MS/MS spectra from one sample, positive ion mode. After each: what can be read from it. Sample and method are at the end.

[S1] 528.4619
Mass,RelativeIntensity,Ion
229.1807,17,C13H25O3+
257.2109,22,C15H29O3+
283.2271,27,C17H31O3+
285.2421,25,C17H33O3+
311.2585,27,C19H35O3+
339.2890,26,C21H39O3+
493.4249,100,C31H57O4+ (loss of H2O + NH3)
511.4380,8,C31H59O5+ (loss of NH3)
528.4608,30,precursor
What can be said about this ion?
diacylglycerol; DG 28:1; C31H58O5; [M+NH4]+. RT 370 s.

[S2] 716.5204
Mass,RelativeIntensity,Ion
184.0726,11,C5H15NO4P+
575.5028,100,C37H67O4+
716.5268,81,precursor
Annotation?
Ion formula C39H75NO8P+; adduct and structure open. RT 370 s.

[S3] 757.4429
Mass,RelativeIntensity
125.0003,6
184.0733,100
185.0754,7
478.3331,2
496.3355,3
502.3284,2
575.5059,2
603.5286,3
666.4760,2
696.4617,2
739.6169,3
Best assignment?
Not annotated. RT 370 s.

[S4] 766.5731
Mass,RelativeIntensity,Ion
125.0000,1,
184.0734,31,C5H15NO4P+
579.5326,4,C37H71O4+
580.5369,7,
581.5406,31,
624.5039,1,
625.5132,12,
758.5690,10,
764.1317,1,
766.5701,100,precursor
What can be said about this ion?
Lipid: PC O-36:5 (C44H80NO7P, [M+H]+). RT 371 s.

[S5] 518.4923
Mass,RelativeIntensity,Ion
250.2531,9,C17H32N+
262.2535,100,C18H32N+
280.2638,15,C18H34NO+
488.4816,3,
500.4825,11,C34H62NO+ (loss of H2O)
518.4932,97,precursor
Identity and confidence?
Ion formula C34H64NO2+; adduct and structure open. RT 374 s.

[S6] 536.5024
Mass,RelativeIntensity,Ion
250.2525,10,C17H32N+
262.2533,100,C18H32N+
280.2635,14,C18H34NO+
488.4808,4,C33H62NO+ (loss of CH4O2)
500.4830,13,C34H62NO+ (loss of 2 H2O)
518.4933,96,C34H64NO2+ (loss of H2O)
536.5041,18,precursor
Best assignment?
C34H66NO3+; most likely C34H65NO3 as [M+H]+. No structure assigned. RT 375 s.

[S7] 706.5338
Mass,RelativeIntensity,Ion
124.9996,1,
184.0729,40,C5H15NO4P+
185.0761,3,
250.2517,1,
262.2536,7,C18H32N+
280.2690,2,
688.5579,1,
706.5381,100,precursor
Which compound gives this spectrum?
Fragments are those of a phosphatidylcholine. Mass fits PC 30:0, C38H76NO8P, as [M+H]+. RT 375 s.

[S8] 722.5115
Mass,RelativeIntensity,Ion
131.0867,1,
184.0736,4,C5H15NO4P+
185.0757,1,
201.1649,1,
266.2857,2,
279.2681,2,C19H35O+
359.2579,38,C23H35O3+
361.2731,4,C23H37O3+
362.2459,2,C18H37NO4P+
364.2612,20,C18H39NO4P+
482.2643,3,C25H41NO6P+
581.4909,13,
704.4974,2,
722.5114,100,precursor
What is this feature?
Ion formula C41H73NO7P+; adduct and structure open. RT 375 s.

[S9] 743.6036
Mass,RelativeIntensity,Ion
184.0733,40,C5H15NO4P+
185.0758,1,
314.2780,2,
315.2804,1,
600.5062,8,
601.5101,6,
602.5126,33,
725.5920,1,
743.5970,100,
What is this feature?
SM 37:2;O2, C42H83N2O6P, [M+H]+; sphingomyelin by its class-specific fragments. RT 375 s.

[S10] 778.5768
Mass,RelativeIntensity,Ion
184.0728,21,C5H15NO4P+
343.1937,2,C24H25NO+•
431.1848,1,
526.3313,1,
579.5319,9,C37H71O4+
593.5450,1,
603.5291,1,
623.5039,1,
637.5150,1,
720.5535,5,
735.4286,6,
743.6234,1,
761.5950,1,
778.5735,100,precursor
Best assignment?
Precursor ion composition C45H81NO7P+; no structure assigned. RT 375 s.

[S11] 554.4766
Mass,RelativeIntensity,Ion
95.0869,2,
183.1743,4,
245.2265,3,
257.2116,76,C15H29O3+
263.2375,8,C18H31O+
283.2275,12,C17H31O3+
311.2587,12,C19H35O3+
337.2743,90,C21H37O3+
519.4402,100,C33H59O4+ (loss of H2O + NH3)
537.4505,10,C33H61O5+ (loss of NH3)
554.4769,34,precursor
What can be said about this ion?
[M+NH4]+ of DG 12:0_18:2, C33H60O5 (rule-based lipid annotation). Double-bond positions are not determined. RT 377 s.

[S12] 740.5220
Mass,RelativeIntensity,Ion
313.2749,13,C19H37O3+
599.5037,100,C39H67O4+
740.5231,44,precursor
Which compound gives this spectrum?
Level 3: PE 36:4 | C41H74NO8P | [M+H]+. RT 378 s.

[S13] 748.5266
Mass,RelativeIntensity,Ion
184.0734,85,C5H15NO4P+
185.0762,24,
186.0776,9,
269.2261,3,
292.3003,5,C20H38N+
359.2581,100,C23H35O3+
361.2730,71,C23H37O3+
388.2607,43,C20H39NO4P+
390.2760,66,C20H41NO4P+
482.2655,8,C25H41NO6P+
484.2838,5,C25H43NO6P+
607.5064,60,
730.5172,9,C43H73NO6P+ (loss of H2O)
746.1757,6,
Which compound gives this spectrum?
Ion formula C43H75NO7P+; adduct and structure open. Class: Glycerophospholipids. RT 378 s.

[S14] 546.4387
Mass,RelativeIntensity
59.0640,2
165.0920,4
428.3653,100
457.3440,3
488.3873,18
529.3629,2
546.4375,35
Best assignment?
No confident match or formula. RT 383 s.

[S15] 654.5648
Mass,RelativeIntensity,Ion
197.1534,4,C12H21O2+
211.1712,2,
213.1476,4,C12H21O3+
245.2247,3,
263.2369,4,C18H31O+
281.2486,4,C18H33O2+
321.2783,39,C21H37O2+
339.2892,77,C21H39O3+
357.3022,3,C21H41O4+
601.5156,9,
619.5265,5,C39H71O5+ (loss of H2O + NH3)
637.5370,19,C39H73O6+ (loss of NH3)
654.5660,100,precursor
What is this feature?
C39H76NO6+; most likely C39H72O6 as [M+NH4]+. No structure assigned. RT 385 s.
Candidates for C39H72O6 [M+NH4]+, with the chance of each: 0.21 CCCCCCCCC1OC1CCCCCCCC(=O)OCC(C)OC(=O)CCCCCCCC1OC1CCCCCCCC | 0.18 CCCCCCCCC1OC1CCCCCCCC(=O)OCCCOC(=O)CCCCCCCC1OC1CCCCCCCC | 0.05 CCCCCCC(O)CC=CCCCCCCCC(=O)OCCCOC(=O)CCCCCCCC=CCC(O)CCCCCC | 0.56 none of these

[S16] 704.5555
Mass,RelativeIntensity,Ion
184.0734,30,C5H15NO4P+
563.5034,49,C36H67O4+
702.3281,2,
704.5569,100,precursor
Which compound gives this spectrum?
Lipid: PC O-31:1 (C39H78NO7P, [M+H]+). RT 385 s.

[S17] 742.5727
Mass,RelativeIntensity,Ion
86.0990,2,
125.0006,6,C2H6O4P+
166.0630,1,
184.0732,55,C5H15NO4P+
184.8559,5,
184.9664,2,
185.0728,3,
185.1707,1,
443.2557,2,
480.3455,6,C24H51NO6P+
502.3290,12,C26H49NO6P+
601.5175,39,C39H69O4+
740.2220,9,
742.5720,100,precursor
What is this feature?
Level 3: PC O-34:3 | C42H80NO7P | [M+H]+. RT 385 s.

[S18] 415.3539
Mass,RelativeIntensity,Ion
123.0816,4,C8H11O+
135.0804,2,
149.0981,4,
151.0757,86,C9H11O2+
165.0909,5,C10H13O2+
177.0914,25,C11H13O2+
191.1064,22,C12H15O2+
201.1297,3,
205.1218,18,C13H17O2+
219.1378,3,
385.2806,3,
387.3280,3,
397.3502,3,
415.3568,100,precursor
Best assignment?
Ion formula C28H47O2+; adduct and structure open. RT 387 s.
Candidates for C28H46O2 [M+H]+, with the chance of each: 0.08 CC(C)=CCCC(C)CCCC(C)CCCC1(C)CCc2cc(O)c(C)c(C)c2O1 | 0.07 CC(C)=CCCC(C)CCCC(C)CCCC1(C)CCc2c(C)c(O)cc(C)c2O1 | 0.85 none of these

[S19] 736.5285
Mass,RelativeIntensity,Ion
125.0008,4,
184.0736,100,C5H15NO4P+
185.0764,41,
186.0780,19,
734.2375,7,
What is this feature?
[M+H]+ of PC O-34:6, C42H74NO7P (rule-based lipid annotation). RT 388 s.

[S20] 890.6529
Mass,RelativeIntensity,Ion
184.0748,9,C12H10NO+
236.2373,8,C16H30N+
264.2695,7,C18H34N+
488.3429,3,
530.5263,10,
548.5397,62,C36H70NO2+
566.5484,12,C36H72NO3+
705.5826,4,
710.5903,4,C42H80NO7+
742.5601,7,
831.4755,3,
855.6667,5,
872.6436,67,C48H90NO12+ (loss of H2O)
890.6534,100,precursor
What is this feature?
C48H92NO13+; most likely C48H91NO13 as [M+H]+. No structure assigned. Class: Sphingolipids. RT 389 s.

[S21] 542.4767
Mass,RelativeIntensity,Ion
243.1964,6,C14H27O3+
257.2104,7,C15H29O3+
269.2104,6,C16H29O3+
283.2272,34,C17H31O3+
285.2435,4,
299.2580,36,C18H35O3+
311.2610,4,
313.2734,8,C19H37O3+
325.2741,8,C20H37O3+
339.2901,7,C21H39O3+
507.3330,8,
507.4400,100,C32H59O4+ (loss of H2O + NH3)
525.4525,10,C32H61O5+ (loss of NH3)
542.4773,33,precursor
Which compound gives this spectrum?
diacylglycerol; DG 14:1_15:0; C32H60O5; [M+NH4]+. RT 390 s.

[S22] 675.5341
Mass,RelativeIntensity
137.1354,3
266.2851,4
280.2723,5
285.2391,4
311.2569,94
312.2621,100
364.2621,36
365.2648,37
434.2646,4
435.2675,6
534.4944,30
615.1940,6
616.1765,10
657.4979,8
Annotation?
No confident match or formula. RT 390 s.

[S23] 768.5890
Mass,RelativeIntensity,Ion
86.0992,2,
125.0010,4,C2H6O4P+
184.0740,45,C5H15NO4P+
184.8557,1,
185.0757,1,
482.3596,1,
502.3293,4,C26H49NO6P+
506.3595,2,C26H53NO6P+
627.5284,10,
766.1537,7,
768.5878,100,precursor
Identity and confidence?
ether phosphatidylcholine; PC O-36:4; C44H82NO7P; [M+H]+. RT 391 s.

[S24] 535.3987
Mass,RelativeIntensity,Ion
95.0936,1,
113.0603,8,C6H9O2+
135.1181,3,C10H15+
137.0597,1,C8H9O2+
139.0774,1,
155.0710,15,C8H11O3+
171.1389,8,C10H19O2+
207.1369,10,C13H19O2+
235.1330,10,C14H19O3+
253.1454,8,C14H21O4+
265.2539,5,C18H33O+
393.3028,2,C24H41O4+
517.3876,17,C32H53O5+ (loss of H2O)
535.3979,100,precursor
What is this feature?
Tentative composition C32H55O6+. RT 393 s.

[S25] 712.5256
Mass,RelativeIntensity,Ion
293.2869,2,
323.2579,2,C20H35O3+
335.2571,29,C21H35O3+
337.2730,11,C21H37O3+
349.2774,2,
350.2437,3,C17H37NO4P+
363.2877,6,C23H39O3+
376.2571,5,
378.2812,14,C26H36NO+
549.4831,2,
571.5047,13,
579.5234,2,
694.5186,4,C40H73NO6P+ (loss of H2O)
712.5256,100,precursor
What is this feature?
C40H75NO7P+; most likely C40H74NO7P as [M+H]+. No structure assigned. Class: Glycerophospholipids. RT 393 s.

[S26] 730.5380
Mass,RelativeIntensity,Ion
184.0737,77,C5H15NO4P+
203.1801,2,
266.2847,6,C18H36N+
279.2698,4,C19H35O+
361.2738,10,C23H37O3+
364.2615,9,C18H39NO4P+
589.5178,100,C38H69O4+
687.4863,3,
728.2490,2,
Which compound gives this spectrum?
Ion formula C40H77NO8P+; adduct and structure open. RT 394 s.

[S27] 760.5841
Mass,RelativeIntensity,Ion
86.0990,2,
125.0004,5,C2H6O4P+
166.0632,1,
184.0731,43,C5H15NO4P+
184.8561,2,
184.9650,9,
185.0707,2,
478.3279,1,
496.3386,4,C24H51NO7P+
504.3436,2,C26H51NO6P+
522.3541,1,
577.5181,2,C37H69O4+
758.1729,11,
760.5808,100,precursor
Identity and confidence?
Level 3: PC 34:1 | C42H82NO8P | [M+H]+. RT 394 s.

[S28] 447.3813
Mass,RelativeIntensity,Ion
139.0760,4,
153.0907,4,C9H13O2+
169.0862,5,C9H13O3+
405.3733,100,C27H49O2+ (loss of C2H2O)
429.3713,12,C29H49O2+ (loss of H2O)
447.3846,44,precursor
What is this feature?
Ion formula C29H51O3+; adduct and structure open. RT 395 s.

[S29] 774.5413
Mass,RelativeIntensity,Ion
184.0732,4,C5H15NO4P+
185.0765,1,
186.0777,1,
198.0896,1,
292.2993,1,
339.2903,1,
385.2740,40,
390.2766,19,C20H41NO4P+
508.2824,3,C27H43NO6P+
633.5241,11,C43H69O3+
756.5314,2,
774.5454,100,precursor
Which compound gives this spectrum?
Ion formula C45H77NO7P+; adduct and structure open. Class: Glycerophospholipids. RT 396 s.

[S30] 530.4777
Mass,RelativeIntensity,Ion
211.2060,2,
257.2114,38,C15H29O3+
285.2430,67,C17H33O3+
313.2745,43,C19H37O3+
495.4408,100,C31H59O4+ (loss of H2O + NH3)
513.4521,9,C31H61O5+ (loss of NH3)
530.4781,21,precursor
Identity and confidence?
[M+NH4]+ of DG 28:0, C31H60O5 (rule-based lipid annotation). Only the total of carbons and double bonds is known. RT 400 s.

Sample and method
Organism or sample type: Homo sapiens
Study design: Lipidomics of subcutaneous white adipose tissue biopsies from patients carrying different hormone-sensitive lipase (HSL) variants. The design compares wild type, heterozygous and knockout HSL carriers.
Material: white subcutaneous adipose tissue
Method: QTOF positive mode
Title: Metabolomics Workbench ST000662 - GNPS - Lipidomics of hormone-sensitive lipase variants
